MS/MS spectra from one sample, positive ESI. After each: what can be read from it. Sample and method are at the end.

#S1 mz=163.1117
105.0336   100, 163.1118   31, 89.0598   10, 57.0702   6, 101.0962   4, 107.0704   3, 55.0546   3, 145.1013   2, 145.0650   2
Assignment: The ion is C11H15O+. Elutes at 967 s.
Fragment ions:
  57.0702 C4H9+ loss of C7H6O
  105.0336 C7H5O+ loss of C4H10
  163.1118 C11H15O+ (precursor)

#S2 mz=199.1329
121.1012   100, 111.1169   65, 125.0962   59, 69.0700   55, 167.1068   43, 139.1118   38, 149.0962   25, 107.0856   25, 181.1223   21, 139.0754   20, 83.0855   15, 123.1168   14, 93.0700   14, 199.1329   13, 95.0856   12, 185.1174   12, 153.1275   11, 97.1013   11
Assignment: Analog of Methyl jasmonate (CCC=CCC1C(=O)CCC1CC(=O)OC); mass difference -26.0157, -C2H2. Ion C11H19O3+, neutral C11H18O3. The scaffold is a hypothesis. Elutes at 971 s.
Fragment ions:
  69.0700 C5H9+ loss of C6H10O3
  83.0855 C6H11+ loss of C5H8O3
  93.0700 C7H9+ loss of C4H10O3
  95.0856 C7H11+ loss of C4H8O3
  97.1013 C7H13+ loss of C4H6O3
  107.0856 C8H11+ loss of C3H8O3
  121.1012 C9H13+ loss of C2H6O3
  123.1168 C9H15+ loss of C2H4O3
  125.0962 C8H13O+ loss of C3H6O2
  139.0754 C8H11O2+ loss of C3H8O
  139.1118 C9H15O+ loss of C2H4O2
  149.0962 C10H13O+ loss of CH6O2
  167.1068 C10H15O2+ loss of CH4O
  181.1223 C11H17O2+ loss of H2O
  199.1329 C11H19O3+ (precursor)

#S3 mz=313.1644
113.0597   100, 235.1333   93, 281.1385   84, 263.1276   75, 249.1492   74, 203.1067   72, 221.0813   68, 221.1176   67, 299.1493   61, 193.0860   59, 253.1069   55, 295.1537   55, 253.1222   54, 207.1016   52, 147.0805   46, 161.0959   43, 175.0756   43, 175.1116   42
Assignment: Likely formula C16H24O6 ([M+H]+, ion C16H25O6+). Elutes at 974 s.
Fragment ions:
  113.0597 C6H9O2+
  147.0805 C10H11O+ loss of C6H14O5
  161.0959 C11H13O+ loss of C5H12O5
  175.1116 C12H15O+ loss of C4H10O5
  193.0860 C11H13O3+ loss of C5H12O3
  203.1067 C13H15O2+ loss of C3H10O4
  207.1016 C12H15O3+ loss of C4H10O3
  221.1176 C13H17O3+ loss of C3H8O3
  235.1333 C14H19O3+ loss of C2H6O3
  249.1492 C15H21O3+ loss of CH2O2 + H2O
  253.1069 C13H17O5+ loss of C3H8O
  263.1276 C15H19O4+ loss of CH6O2
  281.1385 C15H21O5+ loss of CH4O
  295.1537 C16H23O5+ loss of H2O
  299.1493 C15H23O6+ loss of CH2

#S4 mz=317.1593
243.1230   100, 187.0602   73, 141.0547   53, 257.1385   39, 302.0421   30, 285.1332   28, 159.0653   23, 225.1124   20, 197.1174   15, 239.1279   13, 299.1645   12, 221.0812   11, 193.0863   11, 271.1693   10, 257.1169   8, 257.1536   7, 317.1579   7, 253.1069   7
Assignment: Likely formula C15H24O7 ([M+H]+, ion C15H25O7+). Elutes at 975 s.
Fragment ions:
  141.0547 C7H9O3+ loss of C8H16O4
  159.0653 C7H11O4+ loss of C8H14O3
  187.0602 C8H11O5+ loss of C7H14O2
  197.1174 C11H17O3+ loss of C4H8O4
  221.0812 C12H13O4+ loss of C3H12O3
  225.1124 C12H17O4+ loss of C3H8O3
  239.1279 C13H19O4+ loss of C2H6O3
  243.1230 C12H19O5+ loss of C3H6O2
  253.1069 C13H17O5+ loss of C2H8O2
  257.1385 C13H21O5+ loss of C2H4O2
  285.1332 C14H21O6+ loss of CH4O
  317.1579 C15H25O7+ (precursor)

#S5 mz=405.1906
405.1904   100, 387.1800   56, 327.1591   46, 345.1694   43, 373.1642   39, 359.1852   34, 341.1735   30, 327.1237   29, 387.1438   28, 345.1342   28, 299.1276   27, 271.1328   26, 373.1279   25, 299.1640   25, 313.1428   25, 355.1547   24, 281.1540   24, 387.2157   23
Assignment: Likely formula C22H28O7 ([M+H]+, ion C22H29O7+). Elutes at 978 s.
Fragment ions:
  271.1328 C17H19O3+ loss of C5H10O4
  281.1540 C19H21O2+ loss of C3H8O5
  299.1276 C18H19O4+ loss of C4H10O3
  299.1640 C19H23O3+ loss of C3H6O4
  313.1428 C19H21O4+ loss of C3H8O3
  327.1237 C19H19O5+ loss of C3H10O2
  327.1591 C20H23O4+ loss of C2H6O3
  345.1342 C19H21O6+ loss of C3H8O
  345.1694 C20H25O5+ loss of C2H4O2
  355.1547 C21H23O5+ loss of CH6O2
  359.1852 C21H27O5+ loss of CH2O2
  373.1642 C21H25O6+ loss of CH4O
  387.1800 C22H27O6+ loss of H2O
  405.1904 C22H29O7+ (precursor)

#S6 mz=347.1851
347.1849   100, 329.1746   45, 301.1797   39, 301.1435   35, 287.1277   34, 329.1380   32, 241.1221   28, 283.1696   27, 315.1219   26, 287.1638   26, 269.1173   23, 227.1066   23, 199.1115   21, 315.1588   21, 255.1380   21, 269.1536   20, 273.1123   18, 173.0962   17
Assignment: The ion is C20H27O5+. Elutes at 980 s.
Fragment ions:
  173.0962 C12H13O+ loss of C8H14O4
  199.1115 C14H15O+ loss of C6H12O4
  227.1066 C15H15O2+ loss of C5H12O3
  241.1221 C16H17O2+ loss of C4H10O3
  255.1380 C17H19O2+ loss of C3H8O3
  269.1173 C17H17O3+ loss of C3H10O2
  269.1536 C18H21O2+ loss of C2H6O3
  273.1123 C16H17O4+ loss of C4H10O
  283.1696 C19H23O2+ loss of CH2O2 + H2O
  287.1277 C17H19O4+ loss of C3H8O
  287.1638 C18H23O3+ loss of C2H4O2
  301.1435 C18H21O4+ loss of C2H6O
  301.1797 C19H25O3+ loss of CH2O2
  315.1588 C19H23O4+ loss of CH4O
  329.1746 C20H25O4+ loss of H2O
  347.1849 C20H27O5+ (precursor)

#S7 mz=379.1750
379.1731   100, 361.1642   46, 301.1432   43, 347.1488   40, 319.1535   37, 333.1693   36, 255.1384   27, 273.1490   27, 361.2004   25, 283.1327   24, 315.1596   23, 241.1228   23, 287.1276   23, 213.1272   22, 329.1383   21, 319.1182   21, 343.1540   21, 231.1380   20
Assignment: Not annotated. Elutes at 981 s.

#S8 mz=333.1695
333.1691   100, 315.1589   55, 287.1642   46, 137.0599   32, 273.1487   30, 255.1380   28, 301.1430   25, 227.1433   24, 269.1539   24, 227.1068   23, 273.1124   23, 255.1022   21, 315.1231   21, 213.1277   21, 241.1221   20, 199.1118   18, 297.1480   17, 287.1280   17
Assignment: The ion is C19H25O5+. May be an in-source fragment of S7. Elutes at 981 s.
Fragment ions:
  137.0599 C8H9O2+ loss of C11H16O3
  199.1118 C14H15O+ loss of C5H10O4
  213.1277 C15H17O+ loss of C4H8O4
  227.1068 C15H15O2+ loss of C4H10O3
  227.1433 C16H19O+ loss of C3H6O4
  241.1221 C16H17O2+ loss of C3H8O3
  255.1022 C16H15O3+ loss of C3H10O2
  255.1380 C17H19O2+ loss of C2H6O3
  269.1539 C18H21O2+ loss of CH2O2 + H2O
  273.1124 C16H17O4+ loss of C3H8O
  273.1487 C17H21O3+ loss of C2H4O2
  287.1280 C17H19O4+ loss of C2H6O
  287.1642 C18H23O3+ loss of CH2O2
  297.1480 C19H21O3+ loss of 2 H2O
  301.1430 C18H21O4+ loss of CH4O
  315.1589 C19H23O4+ loss of H2O
  333.1691 C19H25O5+ (precursor)

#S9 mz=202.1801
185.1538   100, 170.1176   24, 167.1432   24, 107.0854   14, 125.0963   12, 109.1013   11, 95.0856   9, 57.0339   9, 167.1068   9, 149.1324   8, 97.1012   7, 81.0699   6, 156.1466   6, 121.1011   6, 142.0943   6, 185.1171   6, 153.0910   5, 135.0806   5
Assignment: The ion is C11H24NO2+. Elutes at 985 s.
Fragment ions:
  57.0339 C3H5O+ loss of C8H19NO
  81.0699 C6H9+ loss of C5H15NO2
  95.0856 C7H11+ loss of C4H13NO2
  97.1012 C7H13+ loss of C4H11NO2
  107.0854 C8H11+ loss of C3H13NO2
  109.1013 C8H13+ loss of C3H11NO2
  121.1011 C9H13+ loss of C2H11NO2
  125.0963 C8H13O+ loss of C3H11NO
  149.1324 C11H17+ loss of 2 H2O + NH3
  167.1432 C11H19O+ loss of H2O + NH3
  185.1538 C11H21O2+ loss of NH3

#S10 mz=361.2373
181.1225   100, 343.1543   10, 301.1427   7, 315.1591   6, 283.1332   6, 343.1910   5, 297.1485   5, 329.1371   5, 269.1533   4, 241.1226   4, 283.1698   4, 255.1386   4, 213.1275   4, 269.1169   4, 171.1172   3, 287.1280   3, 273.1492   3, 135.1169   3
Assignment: The ion is C22H33O4+. Elutes at 988 s.
Fragment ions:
  181.1225 C11H17O2+ loss of C11H16O2

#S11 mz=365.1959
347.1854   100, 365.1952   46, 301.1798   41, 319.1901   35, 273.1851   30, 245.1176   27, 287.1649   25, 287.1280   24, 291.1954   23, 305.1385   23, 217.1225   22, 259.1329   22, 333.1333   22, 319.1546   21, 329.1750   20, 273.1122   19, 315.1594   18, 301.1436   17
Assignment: Likely formula C20H28O6 ([M+H]+, ion C20H29O6+). Elutes at 992 s.
Fragment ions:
  217.1225 C14H17O2+ loss of C6H12O4
  245.1176 C15H17O3+ loss of C5H12O3
  259.1329 C16H19O3+ loss of C4H10O3
  273.1851 C18H25O2+ loss of C2H4O4
  287.1280 C17H19O4+ loss of C3H10O2
  287.1649 C18H23O3+ loss of C2H6O3
  291.1954 C18H27O3+ loss of C2H2O3
  301.1436 C18H21O4+ loss of C2H8O2
  301.1798 C19H25O3+ loss of CH2O2 + H2O
  305.1385 C17H21O5+ loss of C3H8O
  315.1594 C19H23O4+ loss of CH6O2
  319.1546 C18H23O5+ loss of C2H6O
  319.1901 C19H27O4+ loss of CH2O2
  329.1750 C20H25O4+ loss of 2 H2O
  347.1854 C20H27O5+ loss of H2O
  365.1952 C20H29O6+ (precursor)

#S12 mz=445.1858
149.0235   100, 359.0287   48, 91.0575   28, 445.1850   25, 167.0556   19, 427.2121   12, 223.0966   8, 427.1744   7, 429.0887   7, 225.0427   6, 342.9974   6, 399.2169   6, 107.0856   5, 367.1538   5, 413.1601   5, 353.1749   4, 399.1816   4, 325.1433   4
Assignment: The ion is C24H29O8+. Elutes at 994 s.
Ranked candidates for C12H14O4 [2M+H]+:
  0.08 Monobutyl phthalate, CCCCOC(=O)c1ccccc1C(=O)O
  0.03 Diethyl phthalate, CCOC(=O)c1ccccc1C(=O)OCC
  0.89 none of these
Fragment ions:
  107.0856 C8H11+
  149.0235 C8H5O3+
  167.0556 C5H11O6+
  223.0966 C12H15O4+
  325.1433 C20H21O4+ loss of C4H8O4
  353.1749 C22H25O4+ loss of C2H4O4
  367.1538 C22H23O5+ loss of C2H6O3
  399.1816 C23H27O6+ loss of CH2O2
  413.1601 C23H25O7+ loss of CH4O
  427.1744 C24H27O7+ loss of H2O
  445.1850 C24H29O8+ (precursor)

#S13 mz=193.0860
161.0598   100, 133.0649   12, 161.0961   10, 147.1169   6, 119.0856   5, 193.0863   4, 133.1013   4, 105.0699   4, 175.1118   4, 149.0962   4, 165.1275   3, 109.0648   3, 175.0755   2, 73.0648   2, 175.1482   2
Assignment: The ion is C11H13O3+. Elutes at 997 s.
Fragment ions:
  105.0699 C8H9+ loss of C3H4O3
  119.0856 C9H11+ loss of C2H2O3
  133.0649 C9H9O+ loss of C2H4O2
  161.0598 C10H9O2+ loss of CH4O
  193.0863 C11H13O3+ (precursor)

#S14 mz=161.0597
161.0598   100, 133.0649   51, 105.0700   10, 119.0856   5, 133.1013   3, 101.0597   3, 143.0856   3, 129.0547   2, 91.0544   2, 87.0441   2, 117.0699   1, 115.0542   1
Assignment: The ion is C10H9O2+. Elutes at 997 s.
Fragment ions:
  91.0544 C7H7+ loss of C3H2O2
  105.0700 C8H9+ loss of C2O2
  133.0649 C9H9O+ loss of CO
  161.0598 C10H9O2+ (precursor)

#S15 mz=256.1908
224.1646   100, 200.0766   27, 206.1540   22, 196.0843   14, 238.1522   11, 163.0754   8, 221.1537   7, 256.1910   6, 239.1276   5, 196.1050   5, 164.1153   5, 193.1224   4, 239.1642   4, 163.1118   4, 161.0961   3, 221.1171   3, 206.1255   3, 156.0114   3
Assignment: The ion is C14H26NO3+. Elutes at 998 s.
Fragment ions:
  193.1224 C12H17O2+ loss of C2H9NO
  206.1540 C13H20NO+ loss of CH6O2
  221.1537 C14H21O2+ loss of H2O + NH3
  224.1646 C13H22NO2+ loss of CH4O
  256.1910 C14H26NO3+ (precursor)

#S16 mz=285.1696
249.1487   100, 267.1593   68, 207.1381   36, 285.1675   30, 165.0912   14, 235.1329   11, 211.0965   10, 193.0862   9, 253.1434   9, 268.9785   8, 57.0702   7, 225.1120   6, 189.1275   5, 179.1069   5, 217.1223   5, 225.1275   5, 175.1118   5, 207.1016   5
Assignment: Likely formula C15H24O5 ([M+H]+, ion C15H25O5+). Elutes at 1000 s.
Ranked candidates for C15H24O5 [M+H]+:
  0.14 Dihydroartemisinin, CC1CCC2C(C)C(O)OC3OC4(C)CCC1C32OO4
  0.03 CC(C)(C)C1(O)CC2OCCC23COC2OCC(O)C231
  0.83 none of these
Fragment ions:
  57.0702 C4H9+
  165.0912 C10H13O2+ loss of C5H12O3
  175.1118 C12H15O+ loss of C3H10O4
  179.1069 C11H15O2+ loss of C4H10O3
  189.1275 C13H17O+ loss of C2H8O4
  207.1016 C12H15O3+ loss of C3H10O2
  207.1381 C13H19O2+ loss of C2H6O3
  211.0965 C11H15O4+ loss of C4H10O
  217.1223 C14H17O2+ loss of CH8O3
  225.1120 C12H17O4+ loss of C3H8O
  235.1329 C14H19O3+ loss of CH6O2
  249.1487 C15H21O3+ loss of 2 H2O
  253.1434 C14H21O4+ loss of CH4O
  267.1593 C15H23O4+ loss of H2O
  285.1675 C15H25O5+ (precursor)

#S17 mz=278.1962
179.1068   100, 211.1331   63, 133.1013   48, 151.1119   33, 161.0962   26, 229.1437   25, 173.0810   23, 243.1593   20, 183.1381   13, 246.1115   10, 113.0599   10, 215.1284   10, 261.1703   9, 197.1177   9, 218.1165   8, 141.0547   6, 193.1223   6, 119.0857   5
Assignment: Likely formula C13H24O5 ([M+NH4]+, ion C13H28NO5+). Elutes at 1000 s.
Fragment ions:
  113.0599 C6H9O2+ loss of C7H19NO3
  119.0857 C9H11+ loss of C4H17NO5
  133.1013 C10H13+ loss of C3H15NO5
  141.0547 C7H9O3+ loss of C6H19NO2
  151.1119 C10H15O+ loss of C3H13NO4
  161.0962 C11H13O+ loss of C2H15NO4
  179.1068 C11H15O2+ loss of C2H13NO3
  183.1381 C11H19O2+ loss of C2H9NO3
  193.1223 C12H17O2+ loss of CH11NO3
  197.1177 C11H17O3+ loss of C2H11NO2
  211.1331 C12H19O3+ loss of CH9NO2
  215.1284 C11H19O4+ loss of C2H9NO
  229.1437 C12H21O4+ loss of CH7NO
  243.1593 C13H23O4+ loss of H2O + NH3
  261.1703 C13H25O5+ loss of NH3

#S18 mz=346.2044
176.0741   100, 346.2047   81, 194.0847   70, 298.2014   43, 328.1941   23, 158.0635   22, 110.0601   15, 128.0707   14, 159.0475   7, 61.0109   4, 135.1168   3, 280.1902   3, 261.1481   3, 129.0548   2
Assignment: Best ion formula, uncertain: C17H32NO4S+. Elutes at 1003 s.
Fragment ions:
  61.0109 C2H5S+
  110.0601 C6H8NO+
  128.0707 C6H10NO2+
  158.0635 C7H12NOS+ loss of C10H20O3
  159.0475 C7H11O2S+ loss of C10H21NO2
  176.0741 C7H14NO2S+ loss of C10H18O2
  194.0847 C7H16NO3S+ loss of C10H16O
  298.2014 C16H28NO4+ loss of CH4S
  328.1941 C17H30NO3S+ loss of H2O
  346.2047 C17H32NO4S+ (precursor)

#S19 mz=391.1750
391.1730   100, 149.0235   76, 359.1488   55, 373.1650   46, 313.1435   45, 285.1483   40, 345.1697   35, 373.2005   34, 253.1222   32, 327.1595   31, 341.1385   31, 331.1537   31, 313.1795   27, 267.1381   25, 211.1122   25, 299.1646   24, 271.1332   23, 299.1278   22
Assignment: Unassigned. Elutes at 1006 s.

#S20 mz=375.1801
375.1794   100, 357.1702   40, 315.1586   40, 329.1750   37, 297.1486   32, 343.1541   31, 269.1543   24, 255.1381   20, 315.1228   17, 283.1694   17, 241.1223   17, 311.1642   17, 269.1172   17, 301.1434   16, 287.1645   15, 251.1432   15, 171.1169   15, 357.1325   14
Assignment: The ion is C21H27O6+. Elutes at 1008 s.
Fragment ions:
  171.1169 C13H15+
  241.1223 C16H17O2+ loss of C5H10O4
  251.1432 C18H19O+ loss of C3H8O5
  255.1381 C17H19O2+ loss of C4H8O4
  269.1172 C17H17O3+ loss of C4H10O3
  269.1543 C18H21O2+ loss of C3H6O4
  283.1694 C19H23O2+ loss of C2H4O4
  287.1645 C18H23O3+ loss of C3H4O3
  297.1486 C19H21O3+ loss of C2H6O3
  301.1434 C18H21O4+ loss of C3H6O2
  311.1642 C20H23O3+ loss of CH2O2 + H2O
  315.1228 C18H19O5+ loss of C3H8O
  315.1586 C19H23O4+ loss of C2H4O2
  329.1750 C20H25O4+ loss of CH2O2
  343.1541 C20H23O5+ loss of CH4O
  357.1702 C21H25O5+ loss of H2O
  375.1794 C21H27O6+ (precursor)

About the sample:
Listed for the study as a whole: Synechococcus, environmental samples
Instrument: Q Exactive HF
Preparation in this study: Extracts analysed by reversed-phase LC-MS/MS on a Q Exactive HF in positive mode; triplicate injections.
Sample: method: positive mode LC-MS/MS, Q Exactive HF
Study: DOM Interlab-LCMS 2021 - Lab24
MassIVE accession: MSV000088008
